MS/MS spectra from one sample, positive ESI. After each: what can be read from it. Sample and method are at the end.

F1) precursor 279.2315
"81.0700","10000" C6H9+|"95.0856","9663" C7H11+|"67.0546","5908" C5H7+|"109.1013","5835" C8H13+|"93.0699","5649" C7H9+
"107.0856","4749" C8H11+|"121.1012","4302"|"279.2316","4041" C18H31O2+ (precursor)|"71.0858","4026" C5H11+|"57.0704","3318" C4H9+
"123.1168","3127" C9H15+|"135.1169","3115" C10H15+|"99.0804","2925" C6H11O+|"109.0649","2820" C7H9O+|"69.0702","2712" C5H9+
"133.1012","2349"|"119.0857","2288" C9H11+|"149.0962","2239"
ID: Composition C18H31O2+; not identified further. Likely class: Fatty Acyls. Estimated probability 1.00. RT 4.0 min.

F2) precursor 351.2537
"179.1431","10000" C12H19O+|"71.0858","9614" C5H11+|"99.0805","7998" C6H11O+|"93.0699","7617" C7H9+|"81.0700","7402" C6H9+
"95.0855","7007" C7H11+|"107.0855","6416" C8H11+|"351.2534","6309" C21H35O4+ (precursor)|"121.1012","5723"|"135.1168","4878" C10H15+
"67.0546","4543" C5H7+|"133.1012","4448"|"151.1118","4390" C10H15O+|"277.2158","4121" C18H29O2+ (loss of C3H6O2)|"119.0856","3894" C9H11+
"79.0544","3823" C6H7+|"109.1012","3770" C8H13+|"99.0441","3542"
ID: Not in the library, but it fragments like FA 18:3;O offset by +56.0262 = +C3H4O. Formula C21H34O4, [M+H]+. The scaffold is a hypothesis. RT 3.9 min.

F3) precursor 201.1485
"57.0704","10000" C4H9+|"201.1485","3943" C11H21O3+ (precursor)|"127.1117","3210" C8H15O+ (loss of C3H6O2)|"57.0340","2690" C3H5O+|"109.1012","1816" C8H13+ (loss of C3H8O3)
"145.1223","1510" C8H17O2+ (loss of C3H4O)|"89.0597","1443"|"67.0546","1123" C5H7+|"103.0754","530" C5H11O2+ (loss of C6H10O)|"58.0737","470"
ID: Composition C11H21O3+; not identified further. Estimated probability 1.00. RT 3.8 min.

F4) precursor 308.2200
"192.1383","10000" C12H18NO+|"290.2110","6113" C18H28NO2+ (loss of H2O)|"71.0858","4460" C5H11+|"164.1070","3896" C10H14NO+|"99.0804","3845" C6H11O+
"291.1908","2778"|"207.1381","2761" C13H19O2+|"107.0855","2749" C8H11+|"81.0700","2178" C6H9+|"125.0961","2120"
"95.0855","2021" C7H11+|"123.0804","1683"|"93.0699","1665" C7H9+|"308.2218","1653" C18H30NO3+ (precursor)|"109.1012","1613" C8H13+
"85.0649","1576" C5H9O+|"193.1224","1572" C12H17O2+|"67.0546","1515" C5H7+
ID: Composition C18H30NO3+; not identified further. Estimated probability 0.99. RT 4.0 min.

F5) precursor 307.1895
"71.0858","10000" C5H11+|"99.0805","9634" C6H11O+|"191.1067","6465" C12H15O2+|"307.1895","2150" C18H27O4+ (precursor)|"289.1795","1697" C18H25O3+ (loss of H2O)
"209.1172","1572" C12H17O3+ (loss of C6H10O)|"97.0648","1444" C6H9O+|"95.0855","1093" C7H11+|"81.0700","1081" C6H9+|"173.0962","1013" C12H13O+
"192.1101","905"|"145.1013","900" C11H13+|"123.0441","795" C7H7O2+|"131.0856","757" C10H11+|"179.1068","756" C11H15O2+
"123.0803","739"|"93.0699","664" C7H9+|"100.0837","636"
ID: Composition C18H27O4+; not identified further. Estimated probability 1.00. RT 3.8 min.

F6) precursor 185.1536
"69.0702","10000" C5H9+|"157.1225","8750" C9H17O2+ (loss of C2H4)|"139.1118","7500" C9H15O+ (loss of C2H6O)|"185.1537","6748" C11H21O2+ (precursor)|"97.1012","4841" C7H13+ (loss of C4H8O2)
"93.0700","4473" C7H9+ (loss of C4H12O2)|"121.1012","4243"|"83.0493","3916" C5H7O+|"81.0701","3582" C6H9+|"97.0649","3086" C6H9O+ (loss of C5H12O)
"55.0547","2705" C4H7+|"95.0856","2522" C7H11+ (loss of C4H10O2)|"79.0544","2188" C6H7+|"71.0858","2085" C5H11+|"99.0805","1792" C6H11O+ (loss of C5H10O)
"67.0546","1589" C5H7+|"101.0598","1044" C5H9O2+ (loss of C6H12)|"111.1169","1039" C8H15+ (loss of C3H6O2)
ID: Composition C11H21O2+; not identified further. Estimated probability 0.99. RT 3.9 min.

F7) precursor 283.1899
"195.1381","10000" C12H19O2+ (loss of C4H8O2)|"109.1013","2483" C8H13+|"95.0855","2189" C7H11+|"139.0755","1603" C8H11O2+|"149.1327","1486" C11H17+
"135.0805","1458"|"196.1415","1401"|"137.0962","1268" C9H13O+|"57.0704","1228" C4H9+|"151.1482","1170" C11H19+
"81.0701","1057" C6H9+|"283.1905","1036" C16H27O4+ (precursor)|"167.1432","917" C11H19O+|"107.0856","853" C8H11+|"125.0961","833"
"93.0699","798" C7H9+|"121.1012","771"|"71.0859","765" C5H11+
ID: Composition C16H27O4+; not identified further. Estimated probability 0.99. RT 3.9 min.

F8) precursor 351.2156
"351.2151","10000" C20H31O5+ (precursor)|"95.0856","4465" C7H11+|"81.0701","4312" C6H9+|"99.0441","3547" C5H7O2+|"93.0699","3496" C7H9+
"107.0856","3252" C8H11+|"99.0805","3232" C6H11O+|"109.1012","3137" C8H13+|"105.0336","2690" C7H5O+|"123.0805","2581"
"71.0858","2573" C5H11+|"109.0648","2522" C7H9O+|"133.1012","2507"|"125.0961","2505"|"67.0546","2449" C5H7+
"121.1013","2426"|"333.2059","2361" C20H29O4+ (loss of H2O)|"119.0856","2247" C9H11+
ID: Ion C20H31O5+, likely [M+H]+ of C20H30O5; structure open. Estimated probability 0.76. RT 3.8 min.

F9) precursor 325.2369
"151.1118","10000" C10H15O+|"123.0804","9932"|"109.1012","9888" C8H13+|"209.1537","9863" C13H21O2+|"119.0856","9463" C9H11+
"71.0858","9092" C5H11+|"133.1012","9033"|"99.0804","8833" C6H11O+|"95.0855","8579" C7H11+|"71.0494","8057" C4H7O+
"81.0700","7505" C6H9+|"107.0855","7212" C8H11+|"121.1012","6455"|"93.0699","6450" C7H9+|"173.1324","6406"
"125.0961","5645"|"191.1430","5547" C13H19O+|"85.0649","5503" C5H9O+
ID: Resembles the [M+H]+ spectrum of FA 18:3;O (m/z 295.2268); the precursor differs by +CH2O. Ion C19H33O4+, neutral C19H32O4. Treat the relationship as a lead only. RT 3.8 min.

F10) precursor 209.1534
"209.1537","10000" C13H21O2+ (precursor)|"123.0804","1428"|"151.1118","1180" C10H15O+ (loss of C3H6O)|"99.0804","1085" C6H11O+|"99.0441","1005" C5H7O2+
"133.1012","915"|"71.0494","857" C4H7O+|"95.0855","842" C7H11+|"107.0855","803" C8H11+|"93.0699","790" C7H9+
"109.0648","708" C7H9O+|"109.1012","681" C8H13+|"71.0858","665" C5H11+|"121.1012","658"|"81.0700","588" C6H9+
"85.0649","542" C5H9O+|"149.0962","481"|"191.1431","466" C13H19O+ (loss of H2O)
ID: Composition C13H21O2+; not identified further. Estimated probability 1.00. RT 3.8 min.

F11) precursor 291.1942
"291.1947","10000" C18H27O3+ (precursor)|"107.0492","5820" C7H7O+|"163.1119","4302" C11H15O+|"81.0701","2639" C6H9+|"187.1118","2605"
"95.0856","2484" C7H11+|"93.0700","2222" C7H9+|"107.0856","2111" C8H11+|"127.1118","2104"|"193.1225","2102" C12H17O2+ (loss of C6H10O)
"273.1847","2089" C18H25O2+ (loss of H2O)|"149.0963","1918"|"151.1118","1718" C10H15O+|"165.0912","1678" C10H13O2+|"109.0649","1669" C7H9O+
"119.0856","1576" C9H11+|"111.0805","1552" C7H11O+|"133.1011","1533"
ID: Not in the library, but it fragments like FA 18:4 offset by +13.9793 = +O -H2. That gives C18H26O3 ([M+H]+). The formula is firmer than the structure. RT 3.8 min.

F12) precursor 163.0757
"163.0756","10000" C10H11O2+ (precursor)|"105.0336","7993" C7H5O+ (loss of C3H6O)|"119.0493","4846" C8H7O+ (loss of C2H4O)|"106.0369","630"|"120.0526","451"
"107.0857","313"
ID: Composition C10H11O2+; not identified further. Estimated probability 1.00. RT 4.0 min.

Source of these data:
Sample origin: Homo sapiens
MS platform: Q Exactive
Study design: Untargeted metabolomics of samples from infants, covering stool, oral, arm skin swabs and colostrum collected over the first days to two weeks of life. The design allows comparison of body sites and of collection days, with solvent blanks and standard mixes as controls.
Time: day 8
Material: oral cavity swab
Extract: ethanol-water (9:1)
Method: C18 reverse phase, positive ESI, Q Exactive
